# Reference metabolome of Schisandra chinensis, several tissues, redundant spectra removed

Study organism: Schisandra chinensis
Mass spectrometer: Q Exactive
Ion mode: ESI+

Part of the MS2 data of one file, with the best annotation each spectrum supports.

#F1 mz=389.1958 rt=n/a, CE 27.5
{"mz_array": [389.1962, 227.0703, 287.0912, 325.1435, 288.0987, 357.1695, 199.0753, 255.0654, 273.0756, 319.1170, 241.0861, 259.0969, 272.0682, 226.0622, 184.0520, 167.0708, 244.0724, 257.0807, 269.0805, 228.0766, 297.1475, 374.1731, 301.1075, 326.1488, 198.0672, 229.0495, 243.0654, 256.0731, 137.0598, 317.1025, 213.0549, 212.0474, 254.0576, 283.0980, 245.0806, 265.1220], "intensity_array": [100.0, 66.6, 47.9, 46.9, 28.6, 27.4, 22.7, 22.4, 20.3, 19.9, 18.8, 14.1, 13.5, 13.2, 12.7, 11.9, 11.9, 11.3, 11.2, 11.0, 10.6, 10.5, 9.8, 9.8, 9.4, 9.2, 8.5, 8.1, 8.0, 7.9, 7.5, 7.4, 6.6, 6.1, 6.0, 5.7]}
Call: C22H28O6, seen as [M+H]+. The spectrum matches Gomisin J, COc1c(O)cc2c(c1OC)-c1c(cc(O)c(OC)c1OC)CC(C)C(C)C2 (MSI level 2).
Peak formulas, by exact mass: 137.0598 C8H9O2+; 167.0708 C9H11O3+; 184.0520 C12H8O2+•; 198.0672 C13H10O2+•; 199.0753 C13H11O2+ (loss of C9H18O4); 226.0622 C14H10O3+•; 227.0703 C14H11O3+ (loss of C8H18O3); 241.0861 C15H13O3+ (loss of C7H16O3); 256.0731 C15H12O4+•; 257.0807 C15H13O4+ (loss of C7H16O2); 259.0969 C15H15O4+ (loss of C7H14O2); 272.0682 C15H12O5+•; 273.0756 C15H13O5+ (loss of C7H16O); 287.0912 C16H15O5+ (loss of C6H14O); 301.1075 C17H17O5+ (loss of C5H12O); 325.1435 C20H21O4+ (loss of C2H8O2); 357.1695 C21H25O5+ (loss of CH4O); 374.1731 C21H26O6+•; 389.1962 C22H29O6+ precursor

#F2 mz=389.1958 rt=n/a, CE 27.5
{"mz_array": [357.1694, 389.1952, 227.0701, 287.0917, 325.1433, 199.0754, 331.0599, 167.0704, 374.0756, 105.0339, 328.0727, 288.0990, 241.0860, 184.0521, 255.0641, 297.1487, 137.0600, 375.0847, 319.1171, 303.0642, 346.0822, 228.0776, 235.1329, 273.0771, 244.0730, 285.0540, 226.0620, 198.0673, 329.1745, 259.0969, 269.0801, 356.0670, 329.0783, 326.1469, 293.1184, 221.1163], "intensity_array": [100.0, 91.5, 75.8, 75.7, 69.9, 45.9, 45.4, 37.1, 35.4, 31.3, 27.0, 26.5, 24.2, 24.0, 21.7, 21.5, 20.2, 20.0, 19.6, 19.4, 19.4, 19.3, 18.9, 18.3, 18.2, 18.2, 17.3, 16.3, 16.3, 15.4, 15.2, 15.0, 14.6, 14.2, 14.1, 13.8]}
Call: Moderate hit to Gomisin J, COc1c(O)cc2c(c1OC)-c1c(cc(O)c(OC)c1OC)CC(C)C(C)C2; C22H28O6 as [M+H]+. The formula is firmer than the structure.
Peak formulas, by exact mass: 137.0600 C8H9O2+; 167.0704 C9H11O3+; 184.0521 C12H8O2+•; 198.0673 C13H10O2+•; 199.0754 C13H11O2+ (loss of C9H18O4); 226.0620 C14H10O3+•; 227.0701 C14H11O3+ (loss of C8H18O3); 228.0776 C14H12O3+•; 241.0860 C15H13O3+ (loss of C7H16O3); 244.0730 C14H12O4+•; 259.0969 C15H15O4+ (loss of C7H14O2); 273.0771 C15H13O5+ (loss of C7H16O); 287.0917 C16H15O5+ (loss of C6H14O); 288.0990 C16H16O5+•; 293.1184 C19H17O3+ (loss of C3H12O3); 297.1487 C19H21O3+ (loss of C3H8O3); 325.1433 C20H21O4+ (loss of C2H8O2); 329.1745 C20H25O4+ (loss of C2H4O2); 357.1694 C21H25O5+ (loss of CH4O); 389.1952 C22H29O6+ precursor

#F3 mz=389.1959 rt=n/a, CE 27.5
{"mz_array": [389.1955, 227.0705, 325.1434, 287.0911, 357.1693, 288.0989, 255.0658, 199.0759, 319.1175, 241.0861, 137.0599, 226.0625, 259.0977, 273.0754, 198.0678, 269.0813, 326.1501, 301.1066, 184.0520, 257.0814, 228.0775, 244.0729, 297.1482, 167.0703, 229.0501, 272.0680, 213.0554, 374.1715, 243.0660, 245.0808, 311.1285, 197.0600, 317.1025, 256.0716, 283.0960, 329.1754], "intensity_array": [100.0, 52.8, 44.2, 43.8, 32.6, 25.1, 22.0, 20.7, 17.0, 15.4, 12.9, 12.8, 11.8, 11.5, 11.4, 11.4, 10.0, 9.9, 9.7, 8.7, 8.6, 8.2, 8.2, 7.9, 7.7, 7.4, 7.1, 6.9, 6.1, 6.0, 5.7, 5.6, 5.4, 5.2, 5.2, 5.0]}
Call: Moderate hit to Gomisin J, COc1c(O)cc2c(c1OC)-c1c(cc(O)c(OC)c1OC)CC(C)C(C)C2; C22H28O6 as [M+H]+. The formula is firmer than the structure.
Peak formulas, by exact mass: 137.0599 C8H9O2+; 167.0703 C9H11O3+; 184.0520 C12H8O2+•; 198.0678 C13H10O2+•; 199.0759 C13H11O2+ (loss of C9H18O4); 226.0625 C14H10O3+•; 227.0705 C14H11O3+ (loss of C8H18O3); 228.0775 C14H12O3+•; 241.0861 C15H13O3+ (loss of C7H16O3); 244.0729 C14H12O4+•; 257.0814 C15H13O4+ (loss of C7H16O2); 259.0977 C15H15O4+ (loss of C7H14O2); 272.0680 C15H12O5+•; 273.0754 C15H13O5+ (loss of C7H16O); 287.0911 C16H15O5+ (loss of C6H14O); 288.0989 C16H16O5+•; 297.1482 C19H21O3+ (loss of C3H8O3); 301.1066 C17H17O5+ (loss of C5H12O); 319.1175 C17H19O6+ (loss of C5H10); 325.1434 C20H21O4+ (loss of C2H8O2); 329.1754 C20H25O4+ (loss of C2H4O2); 357.1693 C21H25O5+ (loss of CH4O); 389.1955 C22H29O6+ precursor

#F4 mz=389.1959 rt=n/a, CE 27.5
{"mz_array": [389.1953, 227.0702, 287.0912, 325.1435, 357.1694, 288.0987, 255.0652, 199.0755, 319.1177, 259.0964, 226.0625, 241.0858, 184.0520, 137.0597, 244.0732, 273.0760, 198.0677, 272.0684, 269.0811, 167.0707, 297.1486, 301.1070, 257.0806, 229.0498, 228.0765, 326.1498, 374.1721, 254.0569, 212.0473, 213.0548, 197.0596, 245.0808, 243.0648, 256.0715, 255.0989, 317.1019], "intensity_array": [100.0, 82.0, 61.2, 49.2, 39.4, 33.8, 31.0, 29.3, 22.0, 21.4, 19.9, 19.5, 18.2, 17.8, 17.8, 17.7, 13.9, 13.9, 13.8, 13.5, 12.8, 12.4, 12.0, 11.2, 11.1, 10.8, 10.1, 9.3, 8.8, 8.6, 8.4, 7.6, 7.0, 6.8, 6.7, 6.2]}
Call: Neutral formula C22H28O6 ([M+H]+); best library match Gomisin J, SMILES COc1c(O)cc2c(c1OC)-c1c(cc(O)c(OC)c1OC)CC(C)C(C)C2. A positional isomer or stereoisomer could give the same spectrum.
Peak formulas, by exact mass: 137.0597 C8H9O2+; 167.0707 C9H11O3+; 184.0520 C12H8O2+•; 198.0677 C13H10O2+•; 199.0755 C13H11O2+ (loss of C9H18O4); 226.0625 C14H10O3+•; 227.0702 C14H11O3+ (loss of C8H18O3); 241.0858 C15H13O3+ (loss of C7H16O3); 244.0732 C14H12O4+•; 257.0806 C15H13O4+ (loss of C7H16O2); 259.0964 C15H15O4+ (loss of C7H14O2); 272.0684 C15H12O5+•; 273.0760 C15H13O5+ (loss of C7H16O); 287.0912 C16H15O5+ (loss of C6H14O); 297.1486 C19H21O3+ (loss of C3H8O3); 301.1070 C17H17O5+ (loss of C5H12O); 319.1177 C17H19O6+ (loss of C5H10); 325.1435 C20H21O4+ (loss of C2H8O2); 357.1694 C21H25O5+ (loss of CH4O); 374.1721 C21H26O6+•; 389.1953 C22H29O6+ precursor

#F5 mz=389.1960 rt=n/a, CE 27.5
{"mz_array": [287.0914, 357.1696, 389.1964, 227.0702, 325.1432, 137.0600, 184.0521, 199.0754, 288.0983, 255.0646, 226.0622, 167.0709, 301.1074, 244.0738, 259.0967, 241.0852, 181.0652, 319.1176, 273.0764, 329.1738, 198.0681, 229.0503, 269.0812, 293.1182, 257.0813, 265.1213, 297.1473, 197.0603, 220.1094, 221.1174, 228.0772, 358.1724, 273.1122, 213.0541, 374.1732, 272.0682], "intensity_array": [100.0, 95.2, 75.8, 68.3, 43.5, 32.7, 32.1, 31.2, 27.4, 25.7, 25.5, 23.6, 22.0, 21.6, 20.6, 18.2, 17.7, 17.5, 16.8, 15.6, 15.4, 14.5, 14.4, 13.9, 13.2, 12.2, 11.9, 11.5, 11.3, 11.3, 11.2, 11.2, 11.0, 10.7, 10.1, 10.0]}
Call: Putatively Gomisin J (C22H28O6, [M+H]+): COc1c(O)cc2c(c1OC)-c1c(cc(O)c(OC)c1OC)CC(C)C(C)C2.
Peak formulas, by exact mass: 137.0600 C8H9O2+; 167.0709 C9H11O3+; 184.0521 C12H8O2+•; 198.0681 C13H10O2+•; 199.0754 C13H11O2+ (loss of C9H18O4); 220.1094 C13H16O3+•; 221.1174 C13H17O3+ (loss of C9H12O3); 226.0622 C14H10O3+•; 227.0702 C14H11O3+ (loss of C8H18O3); 244.0738 C14H12O4+•; 257.0813 C15H13O4+ (loss of C7H16O2); 259.0967 C15H15O4+ (loss of C7H14O2); 272.0682 C15H12O5+•; 273.0764 C15H13O5+ (loss of C7H16O); 273.1122 C16H17O4+ (loss of C6H12O2); 287.0914 C16H15O5+ (loss of C6H14O); 293.1182 C19H17O3+ (loss of C3H12O3); 301.1074 C17H17O5+ (loss of C5H12O); 319.1176 C17H19O6+ (loss of C5H10); 325.1432 C20H21O4+ (loss of C2H8O2); 357.1696 C21H25O5+ (loss of CH4O); 374.1732 C21H26O6+•; 389.1964 C22H29O6+ precursor

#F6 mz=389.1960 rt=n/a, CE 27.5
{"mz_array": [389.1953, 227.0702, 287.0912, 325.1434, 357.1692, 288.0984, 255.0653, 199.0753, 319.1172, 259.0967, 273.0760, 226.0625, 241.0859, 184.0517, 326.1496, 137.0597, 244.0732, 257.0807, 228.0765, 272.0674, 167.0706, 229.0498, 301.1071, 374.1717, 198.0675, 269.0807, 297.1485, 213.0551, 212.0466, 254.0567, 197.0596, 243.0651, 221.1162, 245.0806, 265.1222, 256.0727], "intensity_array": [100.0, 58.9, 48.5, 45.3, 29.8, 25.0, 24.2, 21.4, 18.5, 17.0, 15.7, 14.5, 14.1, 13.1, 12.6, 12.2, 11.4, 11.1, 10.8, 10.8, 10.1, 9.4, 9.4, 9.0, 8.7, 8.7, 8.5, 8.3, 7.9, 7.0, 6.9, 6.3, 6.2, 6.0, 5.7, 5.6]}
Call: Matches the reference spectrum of Gomisin J. Formula C22H28O6, ion [M+H]+, structure COc1c(O)cc2c(c1OC)-c1c(cc(O)c(OC)c1OC)CC(C)C(C)C2. Isomers are not excluded.
Peak formulas, by exact mass: 137.0597 C8H9O2+; 167.0706 C9H11O3+; 184.0517 C12H8O2+•; 198.0675 C13H10O2+•; 199.0753 C13H11O2+ (loss of C9H18O4); 226.0625 C14H10O3+•; 227.0702 C14H11O3+ (loss of C8H18O3); 241.0859 C15H13O3+ (loss of C7H16O3); 244.0732 C14H12O4+•; 257.0807 C15H13O4+ (loss of C7H16O2); 259.0967 C15H15O4+ (loss of C7H14O2); 273.0760 C15H13O5+ (loss of C7H16O); 287.0912 C16H15O5+ (loss of C6H14O); 297.1485 C19H21O3+ (loss of C3H8O3); 301.1071 C17H17O5+ (loss of C5H12O); 319.1172 C17H19O6+ (loss of C5H10); 325.1434 C20H21O4+ (loss of C2H8O2); 357.1692 C21H25O5+ (loss of CH4O); 389.1953 C22H29O6+ precursor

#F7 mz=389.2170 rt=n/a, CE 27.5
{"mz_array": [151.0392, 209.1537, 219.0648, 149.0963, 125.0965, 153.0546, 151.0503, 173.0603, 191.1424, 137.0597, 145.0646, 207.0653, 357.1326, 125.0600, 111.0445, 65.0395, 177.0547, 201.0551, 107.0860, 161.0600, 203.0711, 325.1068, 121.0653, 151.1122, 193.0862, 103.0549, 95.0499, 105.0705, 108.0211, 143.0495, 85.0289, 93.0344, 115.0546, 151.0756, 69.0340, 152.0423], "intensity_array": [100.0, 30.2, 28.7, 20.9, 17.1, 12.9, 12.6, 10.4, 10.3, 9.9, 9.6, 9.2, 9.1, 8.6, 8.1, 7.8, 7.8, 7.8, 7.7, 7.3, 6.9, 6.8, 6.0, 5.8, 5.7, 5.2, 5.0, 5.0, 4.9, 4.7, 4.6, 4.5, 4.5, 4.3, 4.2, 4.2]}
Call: The ion is C19H33O8+. Confidence 0.90.
Chance of each structure for C19H32O8 [M+H]+: Phlomuroside, CC(C=CC12OC1(C)CC(O)CC2(C)C)OC1OC(CO)C(O)C(O)C1O 0.09; Ascleposide E, CC(=O)CCC1C2(C)COC1(C)CC(OC1OC(CO)C(O)C(O)C1O)C2 0.05; Dihydroroseoside, CC(C=CC1(O)C(C)CC(=O)CC1(C)C)OC1OC(CO)C(O)C(O)C1O 0.05; not listed 0.81
Peak formulas, by exact mass: 65.0395 C5H5+; 69.0340 C4H5O+; 85.0289 C4H5O2+; 93.0344 C6H5O+; 95.0499 C6H7O+; 103.0549 C8H7+; 105.0705 C8H9+; 107.0860 C8H11+; 111.0445 C6H7O2+; 115.0546 C9H7+; 121.0653 C8H9O+; 125.0600 C7H9O2+; 125.0965 C8H13O+; 137.0597 C8H9O2+; 143.0495 C10H7O+; 145.0646 C10H9O+; 149.0963 C10H13O+; 151.0392 C8H7O3+; 151.0756 C9H11O2+; 151.1122 C10H15O+; 153.0546 C8H9O3+; 161.0600 C10H9O2+; 173.0603 C11H9O2+; 177.0547 C10H9O3+; 191.1424 C13H19O+ (loss of C6H14O7); 193.0862 C11H13O3+ (loss of C8H20O5); 201.0551 C12H9O3+ (loss of C7H24O5); 203.0711 C12H11O3+ (loss of C7H22O5); 207.0653 C11H11O4+ (loss of C8H22O4); 209.1537 C13H21O2+ (loss of C6H12O6)

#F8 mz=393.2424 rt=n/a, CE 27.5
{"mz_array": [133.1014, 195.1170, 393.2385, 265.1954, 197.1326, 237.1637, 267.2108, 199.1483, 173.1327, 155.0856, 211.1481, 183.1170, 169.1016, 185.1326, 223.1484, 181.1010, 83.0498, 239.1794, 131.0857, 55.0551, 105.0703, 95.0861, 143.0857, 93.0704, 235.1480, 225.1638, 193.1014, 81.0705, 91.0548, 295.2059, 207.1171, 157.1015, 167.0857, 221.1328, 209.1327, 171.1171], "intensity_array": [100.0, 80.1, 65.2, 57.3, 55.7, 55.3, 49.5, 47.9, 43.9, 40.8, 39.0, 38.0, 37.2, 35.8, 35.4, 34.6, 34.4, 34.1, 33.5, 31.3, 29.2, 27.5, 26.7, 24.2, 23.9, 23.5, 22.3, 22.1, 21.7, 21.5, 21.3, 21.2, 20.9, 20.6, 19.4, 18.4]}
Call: Unassigned.

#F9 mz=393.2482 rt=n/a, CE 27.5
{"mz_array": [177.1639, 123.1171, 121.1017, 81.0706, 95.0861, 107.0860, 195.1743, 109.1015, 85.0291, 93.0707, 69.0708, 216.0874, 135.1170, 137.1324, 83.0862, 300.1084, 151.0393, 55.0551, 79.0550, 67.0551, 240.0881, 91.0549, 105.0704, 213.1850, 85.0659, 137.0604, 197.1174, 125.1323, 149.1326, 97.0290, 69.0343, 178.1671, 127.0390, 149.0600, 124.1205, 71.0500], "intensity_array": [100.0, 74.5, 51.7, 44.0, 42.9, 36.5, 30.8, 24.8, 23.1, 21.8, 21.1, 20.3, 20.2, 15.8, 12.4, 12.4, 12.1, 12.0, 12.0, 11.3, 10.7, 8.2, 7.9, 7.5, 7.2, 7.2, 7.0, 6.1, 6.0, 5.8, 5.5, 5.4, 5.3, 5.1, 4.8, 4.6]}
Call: Likely formula C19H36O8 ([M+H]+, ion C19H37O8+). Confidence 0.95.
Peak formulas, by exact mass: 55.0551 C4H7+; 67.0551 C5H7+; 69.0343 C4H5O+; 69.0708 C5H9+; 71.0500 C4H7O+; 79.0550 C6H7+; 81.0706 C6H9+; 83.0862 C6H11+; 85.0291 C4H5O2+; 85.0659 C5H9O+; 91.0549 C7H7+; 93.0707 C7H9+; 95.0861 C7H11+; 97.0290 C5H5O2+; 105.0704 C8H9+; 107.0860 C8H11+; 109.1015 C8H13+; 121.1017 C9H13+; 123.1171 C9H15+; 125.1323 C9H17+; 127.0390 C6H7O3+; 135.1170 C10H15+; 137.0604 C8H9O2+; 137.1324 C10H17+; 149.0600 C9H9O2+; 149.1326 C11H17+; 151.0393 C8H7O3+; 177.1639 C13H21+; 195.1743 C13H23O+ (loss of C6H14O7); 197.1174 C11H17O3+ (loss of C8H20O5); 213.1850 C13H25O2+ (loss of C6H12O6)

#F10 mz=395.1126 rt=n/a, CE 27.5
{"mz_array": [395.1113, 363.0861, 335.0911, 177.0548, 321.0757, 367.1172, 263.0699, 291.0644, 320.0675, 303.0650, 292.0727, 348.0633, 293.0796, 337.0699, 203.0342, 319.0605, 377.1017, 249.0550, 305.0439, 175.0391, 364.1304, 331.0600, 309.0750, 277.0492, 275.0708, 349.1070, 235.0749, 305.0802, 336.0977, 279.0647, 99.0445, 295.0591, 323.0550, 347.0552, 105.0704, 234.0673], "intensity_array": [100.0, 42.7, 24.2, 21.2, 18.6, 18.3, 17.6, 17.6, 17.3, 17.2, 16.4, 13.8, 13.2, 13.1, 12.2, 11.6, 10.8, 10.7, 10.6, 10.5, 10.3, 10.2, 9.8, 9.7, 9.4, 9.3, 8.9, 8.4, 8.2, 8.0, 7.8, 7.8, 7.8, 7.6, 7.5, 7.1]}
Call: The ion is C22H19O7+. Confidence 1.00.
Peak formulas, by exact mass: 99.0445 C5H7O2+; 105.0704 C8H9+; 175.0391 C10H7O3+; 177.0548 C10H9O3+; 203.0342 C11H7O4+ (loss of C11H12O3); 234.0673 C16H10O2+•; 235.0749 C16H11O2+ (loss of C6H8O5); 249.0550 C16H9O3+ (loss of C6H10O4); 263.0699 C17H11O3+ (loss of C5H8O4); 275.0708 C18H11O3+ (loss of C4H8O4); 277.0492 C17H9O4+ (loss of C5H10O3); 279.0647 C17H11O4+ (loss of C5H8O3); 292.0727 C18H12O4+•; 303.0650 C19H11O4+ (loss of C3H8O3); 319.0605 C19H11O5+ (loss of C3H8O2); 320.0675 C19H12O5+•; 321.0757 C19H13O5+ (loss of C3H6O2); 323.0550 C18H11O6+ (loss of C4H8O); 331.0600 C20H11O5+ (loss of C2H8O2); 335.0911 C20H15O5+ (loss of C2H4O2); 347.0552 C20H11O6+ (loss of C2H8O); 348.0633 C20H12O6+•; 349.1070 C21H17O5+ (loss of CH2O2); 363.0861 C21H15O6+ (loss of CH4O); 367.1172 C21H19O6+ (loss of CO); 377.1017 C22H17O6+ (loss of H2O); 395.1113 C22H19O7+ precursor

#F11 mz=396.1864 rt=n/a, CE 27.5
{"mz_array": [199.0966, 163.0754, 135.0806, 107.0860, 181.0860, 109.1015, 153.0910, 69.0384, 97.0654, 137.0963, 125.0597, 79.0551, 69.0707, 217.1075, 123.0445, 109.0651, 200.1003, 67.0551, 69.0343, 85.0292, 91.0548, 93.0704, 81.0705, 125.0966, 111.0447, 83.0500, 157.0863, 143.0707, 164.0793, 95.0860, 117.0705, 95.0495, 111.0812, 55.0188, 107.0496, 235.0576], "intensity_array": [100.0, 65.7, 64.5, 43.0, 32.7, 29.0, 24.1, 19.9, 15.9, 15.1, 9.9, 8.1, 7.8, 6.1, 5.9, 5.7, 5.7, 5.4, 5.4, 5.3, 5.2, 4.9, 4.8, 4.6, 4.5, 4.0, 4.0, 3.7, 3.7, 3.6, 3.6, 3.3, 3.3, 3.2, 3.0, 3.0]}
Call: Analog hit: Deoxyloganic acid (Not validated) | CC1CCC2C(C(=O)O)=COC(OC3OC(CO)C(O)C(O)C3O)C12 | [M+NH4]+ | delta +18.0106 | +H2O. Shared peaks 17, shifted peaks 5. That gives C16H30NO10+. The link is tentative.
Peak formulas, by exact mass: 55.0188 C3H3O+; 67.0551 C5H7+; 79.0551 C6H7+; 81.0705 C6H9+; 83.0500 C5H7O+; 91.0548 C7H7+; 93.0704 C7H9+; 95.0495 C6H7O+; 95.0860 C7H11+; 97.0654 C6H9O+; 107.0496 C7H7O+; 107.0860 C8H11+; 109.0651 C7H9O+; 111.0812 C7H11O+; 117.0705 C9H9+; 123.0445 C7H7O2+; 125.0597 C7H9O2+; 125.0966 C8H13O+; 135.0806 C9H11O+; 137.0963 C9H13O+; 153.0910 C9H13O2+; 163.0754 C10H11O2+; 181.0860 C10H13O3+; 199.0966 C10H15O4+ (loss of C6H15NO6); 217.1075 C10H17O5+ (loss of C6H13NO5)

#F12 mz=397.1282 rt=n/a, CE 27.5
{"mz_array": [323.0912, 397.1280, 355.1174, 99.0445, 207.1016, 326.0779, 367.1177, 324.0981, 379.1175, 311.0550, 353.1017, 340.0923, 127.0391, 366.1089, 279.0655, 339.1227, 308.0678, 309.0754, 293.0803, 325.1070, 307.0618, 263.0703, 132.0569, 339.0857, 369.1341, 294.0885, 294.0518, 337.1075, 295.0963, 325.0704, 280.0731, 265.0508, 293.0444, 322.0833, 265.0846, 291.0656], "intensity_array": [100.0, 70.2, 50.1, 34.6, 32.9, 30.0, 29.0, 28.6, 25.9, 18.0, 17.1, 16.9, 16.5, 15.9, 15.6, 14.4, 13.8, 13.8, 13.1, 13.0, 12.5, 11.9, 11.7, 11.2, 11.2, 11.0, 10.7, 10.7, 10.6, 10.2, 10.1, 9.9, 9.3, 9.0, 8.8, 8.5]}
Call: The ion is C22H21O7+. Confidence 1.00.
Chance of each structure for C22H22O8 [M+H-H2O]+: COc1c2c(cc(CC(C)=O)c1-c1c(CC(C)=O)cc3c(c1OC)OCO3)OCO2 0.11; not listed 0.89
Peak formulas, by exact mass: 99.0445 C5H7O2+; 127.0391 C6H7O3+; 132.0569 C9H8O+•; 207.1016 C12H15O3+ (loss of C10H6O4); 263.0703 C17H11O3+ (loss of C5H10O4); 265.0508 C16H9O4+ (loss of C6H12O3); 279.0655 C17H11O4+ (loss of C5H10O3); 280.0731 C17H12O4+•; 291.0656 C18H11O4+ (loss of C4H10O3); 293.0444 C17H9O5+ (loss of C5H12O2); 294.0885 C18H14O4+•; 295.0963 C18H15O4+ (loss of C4H6O3); 308.0678 C18H12O5+•; 309.0754 C18H13O5+ (loss of C4H8O2); 311.0550 C17H11O6+ (loss of C5H10O); 323.0912 C19H15O5+ (loss of C3H6O2); 325.0704 C18H13O6+ (loss of C4H8O); 325.1070 C19H17O5+ (loss of C3H4O2); 337.1075 C20H17O5+ (loss of C2H4O2); 339.1227 C20H19O5+ (loss of C2H2O2); 353.1017 C20H17O6+ (loss of C2H4O); 355.1174 C20H19O6+ (loss of C2H2O); 367.1177 C21H19O6+ (loss of CH2O); 369.1341 C21H21O6+ (loss of CO); 379.1175 C22H19O6+ (loss of H2O); 397.1280 C22H21O7+ precursor

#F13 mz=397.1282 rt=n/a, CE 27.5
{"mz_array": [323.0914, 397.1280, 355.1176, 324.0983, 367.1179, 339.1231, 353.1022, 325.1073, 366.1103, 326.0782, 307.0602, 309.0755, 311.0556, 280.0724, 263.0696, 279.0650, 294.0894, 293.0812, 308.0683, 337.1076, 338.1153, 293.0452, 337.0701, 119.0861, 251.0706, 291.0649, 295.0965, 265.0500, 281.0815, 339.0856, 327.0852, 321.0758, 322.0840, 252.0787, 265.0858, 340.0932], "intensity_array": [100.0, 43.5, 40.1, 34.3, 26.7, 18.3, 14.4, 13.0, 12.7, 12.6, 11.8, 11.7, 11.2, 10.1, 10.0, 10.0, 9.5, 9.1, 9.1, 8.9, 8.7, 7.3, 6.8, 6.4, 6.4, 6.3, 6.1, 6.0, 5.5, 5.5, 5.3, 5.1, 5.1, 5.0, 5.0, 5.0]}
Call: The ion is C22H21O7+. Confidence 1.00.
Chance of each structure for C22H22O8 [M+H-H2O]+: COc1c2c(cc(CC(C)=O)c1-c1c(CC(C)=O)cc3c(c1OC)OCO3)OCO2 0.11; not listed 0.89
Peak formulas, by exact mass: 119.0861 C9H11+; 251.0706 C16H11O3+ (loss of C6H10O4); 265.0500 C16H9O4+ (loss of C6H12O3); 265.0858 C17H13O3+ (loss of C5H8O4); 279.0650 C17H11O4+ (loss of C5H10O3); 281.0815 C17H13O4+ (loss of C5H8O3); 291.0649 C18H11O4+ (loss of C4H10O3); 293.0452 C17H9O5+ (loss of C5H12O2); 293.0812 C18H13O4+ (loss of C4H8O3); 295.0965 C18H15O4+ (loss of C4H6O3); 307.0602 C18H11O5+ (loss of C4H10O2); 309.0755 C18H13O5+ (loss of C4H8O2); 311.0556 C17H11O6+ (loss of C5H10O); 321.0758 C19H13O5+ (loss of C3H8O2); 323.0914 C19H15O5+ (loss of C3H6O2); 325.1073 C19H17O5+ (loss of C3H4O2); 326.0782 C18H14O6+•; 337.1076 C20H17O5+ (loss of C2H4O2); 339.1231 C20H19O5+ (loss of C2H2O2); 353.1022 C20H17O6+ (loss of C2H4O); 355.1176 C20H19O6+ (loss of C2H2O); 366.1103 C21H18O6+•; 367.1179 C21H19O6+ (loss of CH2O); 397.1280 C22H21O7+ precursor

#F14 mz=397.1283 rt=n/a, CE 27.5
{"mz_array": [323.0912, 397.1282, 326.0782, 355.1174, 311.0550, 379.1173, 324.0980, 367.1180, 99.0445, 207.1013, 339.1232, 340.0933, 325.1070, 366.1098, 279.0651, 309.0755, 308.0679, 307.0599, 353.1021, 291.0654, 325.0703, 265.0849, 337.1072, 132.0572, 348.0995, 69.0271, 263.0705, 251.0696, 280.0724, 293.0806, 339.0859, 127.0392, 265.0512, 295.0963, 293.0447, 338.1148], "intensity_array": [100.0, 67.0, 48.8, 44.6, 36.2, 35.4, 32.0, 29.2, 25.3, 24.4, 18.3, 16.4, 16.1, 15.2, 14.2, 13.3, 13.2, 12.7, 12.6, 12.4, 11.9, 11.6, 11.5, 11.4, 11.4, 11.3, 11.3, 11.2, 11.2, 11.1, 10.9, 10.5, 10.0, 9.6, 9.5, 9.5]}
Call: The ion is C22H21O7+. Confidence 1.00.
Peak formulas, by exact mass: 99.0445 C5H7O2+; 127.0392 C6H7O3+; 132.0572 C9H8O+•; 207.1013 C12H15O3+ (loss of C10H6O4); 263.0705 C17H11O3+ (loss of C5H10O4); 279.0651 C17H11O4+ (loss of C5H10O3); 291.0654 C18H11O4+ (loss of C4H10O3); 293.0447 C17H9O5+ (loss of C5H12O2); 293.0806 C18H13O4+ (loss of C4H8O3); 295.0963 C18H15O4+ (loss of C4H6O3); 307.0599 C18H11O5+ (loss of C4H10O2); 308.0679 C18H12O5+•; 309.0755 C18H13O5+ (loss of C4H8O2); 311.0550 C17H11O6+ (loss of C5H10O); 323.0912 C19H15O5+ (loss of C3H6O2); 325.0703 C18H13O6+ (loss of C4H8O); 325.1070 C19H17O5+ (loss of C3H4O2); 326.0782 C18H14O6+•; 337.1072 C20H17O5+ (loss of C2H4O2); 339.0859 C19H15O6+ (loss of C3H6O); 339.1232 C20H19O5+ (loss of C2H2O2); 348.0995 C21H16O5+•; 353.1021 C20H17O6+ (loss of C2H4O); 355.1174 C20H19O6+ (loss of C2H2O); 366.1098 C21H18O6+•; 367.1180 C21H19O6+ (loss of CH2O); 379.1173 C22H19O6+ (loss of H2O); 397.1282 C22H21O7+ precursor

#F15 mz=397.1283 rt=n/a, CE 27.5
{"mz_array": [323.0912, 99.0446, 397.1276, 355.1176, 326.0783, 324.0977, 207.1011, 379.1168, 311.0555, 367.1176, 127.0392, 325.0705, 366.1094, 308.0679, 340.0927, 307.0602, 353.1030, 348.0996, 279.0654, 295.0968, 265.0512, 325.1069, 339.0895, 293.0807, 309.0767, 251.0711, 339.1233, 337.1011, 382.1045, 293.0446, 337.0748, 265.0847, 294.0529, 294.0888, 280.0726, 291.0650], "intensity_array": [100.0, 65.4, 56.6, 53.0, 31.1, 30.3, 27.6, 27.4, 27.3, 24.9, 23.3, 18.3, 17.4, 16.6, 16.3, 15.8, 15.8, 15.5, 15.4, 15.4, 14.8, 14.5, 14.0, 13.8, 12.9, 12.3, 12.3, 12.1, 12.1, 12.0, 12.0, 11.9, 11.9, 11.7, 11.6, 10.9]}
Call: The ion is C22H21O7+. Confidence 1.00.
Chance of each structure for C22H22O8 [M+H-H2O]+: COc1c2c(cc(CC(C)=O)c1-c1c(CC(C)=O)cc3c(c1OC)OCO3)OCO2 0.11; not listed 0.89
Peak formulas, by exact mass: 99.0446 C5H7O2+; 127.0392 C6H7O3+; 207.1011 C12H15O3+ (loss of C10H6O4); 251.0711 C16H11O3+ (loss of C6H10O4); 279.0654 C17H11O4+ (loss of C5H10O3); 280.0726 C17H12O4+•; 291.0650 C18H11O4+ (loss of C4H10O3); 293.0446 C17H9O5+ (loss of C5H12O2); 293.0807 C18H13O4+ (loss of C4H8O3); 294.0529 C17H10O5+•; 294.0888 C18H14O4+•; 295.0968 C18H15O4+ (loss of C4H6O3); 307.0602 C18H11O5+ (loss of C4H10O2); 308.0679 C18H12O5+•; 309.0767 C18H13O5+ (loss of C4H8O2); 311.0555 C17H11O6+ (loss of C5H10O); 323.0912 C19H15O5+ (loss of C3H6O2); 325.0705 C18H13O6+ (loss of C4H8O); 325.1069 C19H17O5+ (loss of C3H4O2); 326.0783 C18H14O6+•; 339.1233 C20H19O5+ (loss of C2H2O2); 348.0996 C21H16O5+•; 353.1030 C20H17O6+ (loss of C2H4O); 355.1176 C20H19O6+ (loss of C2H2O); 366.1094 C21H18O6+•; 367.1176 C21H19O6+ (loss of CH2O); 382.1045 C21H18O7+•; 397.1276 C22H21O7+ precursor

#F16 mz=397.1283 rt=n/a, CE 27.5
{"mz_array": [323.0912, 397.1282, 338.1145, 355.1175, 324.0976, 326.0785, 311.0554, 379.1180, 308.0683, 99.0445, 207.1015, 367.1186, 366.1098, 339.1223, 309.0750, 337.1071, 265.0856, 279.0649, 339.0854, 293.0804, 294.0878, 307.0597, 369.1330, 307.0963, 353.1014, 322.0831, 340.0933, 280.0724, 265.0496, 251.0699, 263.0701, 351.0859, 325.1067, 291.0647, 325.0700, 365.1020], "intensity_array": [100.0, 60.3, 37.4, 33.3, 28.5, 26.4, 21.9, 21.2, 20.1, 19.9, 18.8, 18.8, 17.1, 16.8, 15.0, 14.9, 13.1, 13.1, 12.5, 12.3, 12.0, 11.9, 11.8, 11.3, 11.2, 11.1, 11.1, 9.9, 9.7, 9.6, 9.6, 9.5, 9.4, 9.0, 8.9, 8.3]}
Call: The ion is C22H21O7+. Confidence 1.00.
Peak formulas, by exact mass: 99.0445 C5H7O2+; 207.1015 C12H15O3+ (loss of C10H6O4); 251.0699 C16H11O3+ (loss of C6H10O4); 263.0701 C17H11O3+ (loss of C5H10O4); 265.0496 C16H9O4+ (loss of C6H12O3); 265.0856 C17H13O3+ (loss of C5H8O4); 279.0649 C17H11O4+ (loss of C5H10O3); 291.0647 C18H11O4+ (loss of C4H10O3); 293.0804 C18H13O4+ (loss of C4H8O3); 307.0597 C18H11O5+ (loss of C4H10O2); 307.0963 C19H15O4+ (loss of C3H6O3); 308.0683 C18H12O5+•; 311.0554 C17H11O6+ (loss of C5H10O); 322.0831 C19H14O5+•; 323.0912 C19H15O5+ (loss of C3H6O2); 325.1067 C19H17O5+ (loss of C3H4O2); 326.0785 C18H14O6+•; 337.1071 C20H17O5+ (loss of C2H4O2); 338.1145 C20H18O5+•; 339.1223 C20H19O5+ (loss of C2H2O2); 351.0859 C20H15O6+ (loss of C2H6O); 353.1014 C20H17O6+ (loss of C2H4O); 355.1175 C20H19O6+ (loss of C2H2O); 365.1020 C21H17O6+ (loss of CH4O); 366.1098 C21H18O6+•; 367.1186 C21H19O6+ (loss of CH2O); 369.1330 C21H21O6+ (loss of CO); 379.1180 C22H19O6+ (loss of H2O); 397.1282 C22H21O7+ precursor

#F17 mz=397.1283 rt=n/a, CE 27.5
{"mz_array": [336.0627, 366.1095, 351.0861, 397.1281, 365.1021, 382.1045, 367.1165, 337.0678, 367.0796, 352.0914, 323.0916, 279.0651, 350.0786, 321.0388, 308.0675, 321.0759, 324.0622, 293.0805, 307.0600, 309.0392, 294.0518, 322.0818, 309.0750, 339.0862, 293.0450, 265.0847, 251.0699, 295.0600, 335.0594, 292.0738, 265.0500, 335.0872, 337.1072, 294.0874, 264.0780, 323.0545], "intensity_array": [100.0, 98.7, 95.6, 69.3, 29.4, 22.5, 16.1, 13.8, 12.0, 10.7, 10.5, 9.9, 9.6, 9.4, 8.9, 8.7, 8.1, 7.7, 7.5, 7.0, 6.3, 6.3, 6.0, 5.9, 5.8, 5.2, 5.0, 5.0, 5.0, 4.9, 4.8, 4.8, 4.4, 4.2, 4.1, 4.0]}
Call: The ion is C22H21O7+. Confidence 0.97.
Peak formulas, by exact mass: 251.0699 C16H11O3+ (loss of C6H10O4); 265.0500 C16H9O4+ (loss of C6H12O3); 279.0651 C17H11O4+ (loss of C5H10O3); 293.0450 C17H9O5+ (loss of C5H12O2); 293.0805 C18H13O4+ (loss of C4H8O3); 295.0600 C17H11O5+ (loss of C5H10O2); 307.0600 C18H11O5+ (loss of C4H10O2); 309.0392 C17H9O6+ (loss of C5H12O); 321.0759 C19H13O5+ (loss of C3H8O2); 323.0916 C19H15O5+ (loss of C3H6O2); 336.0627 C19H12O6+•; 337.1072 C20H17O5+ (loss of C2H4O2); 339.0862 C19H15O6+ (loss of C3H6O); 351.0861 C20H15O6+ (loss of C2H6O); 365.1021 C21H17O6+ (loss of CH4O); 366.1095 C21H18O6+•; 382.1045 C21H18O7+•; 397.1281 C22H21O7+ precursor

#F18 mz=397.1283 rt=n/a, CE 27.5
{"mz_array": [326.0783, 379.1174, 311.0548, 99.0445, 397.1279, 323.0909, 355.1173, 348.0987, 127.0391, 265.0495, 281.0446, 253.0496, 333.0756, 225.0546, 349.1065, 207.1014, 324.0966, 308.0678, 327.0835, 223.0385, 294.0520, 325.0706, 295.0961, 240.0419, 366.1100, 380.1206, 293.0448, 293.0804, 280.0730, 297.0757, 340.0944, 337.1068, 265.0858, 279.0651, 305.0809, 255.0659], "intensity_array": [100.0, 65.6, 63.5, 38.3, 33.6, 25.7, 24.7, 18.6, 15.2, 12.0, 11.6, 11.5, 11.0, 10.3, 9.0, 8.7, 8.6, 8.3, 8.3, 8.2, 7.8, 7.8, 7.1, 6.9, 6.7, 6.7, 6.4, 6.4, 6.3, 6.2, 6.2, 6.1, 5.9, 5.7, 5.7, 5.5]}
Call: The ion is C22H21O7+. Confidence 0.99.
Peak formulas, by exact mass: 99.0445 C5H7O2+; 127.0391 C6H7O3+; 207.1014 C12H15O3+ (loss of C10H6O4); 225.0546 C14H9O3+ (loss of C8H12O4); 253.0496 C15H9O4+ (loss of C7H12O3); 255.0659 C15H11O4+ (loss of C7H10O3); 265.0495 C16H9O4+ (loss of C6H12O3); 265.0858 C17H13O3+ (loss of C5H8O4); 279.0651 C17H11O4+ (loss of C5H10O3); 281.0446 C16H9O5+ (loss of C6H12O2); 293.0448 C17H9O5+ (loss of C5H12O2); 293.0804 C18H13O4+ (loss of C4H8O3); 295.0961 C18H15O4+ (loss of C4H6O3); 297.0757 C17H13O5+ (loss of C5H8O2); 305.0809 C19H13O4+ (loss of C3H8O3); 311.0548 C17H11O6+ (loss of C5H10O); 323.0909 C19H15O5+ (loss of C3H6O2); 325.0706 C18H13O6+ (loss of C4H8O); 326.0783 C18H14O6+•; 333.0756 C20H13O5+ (loss of C2H8O2); 337.1068 C20H17O5+ (loss of C2H4O2); 348.0987 C21H16O5+•; 355.1173 C20H19O6+ (loss of C2H2O); 379.1174 C22H19O6+ (loss of H2O); 397.1279 C22H21O7+ precursor
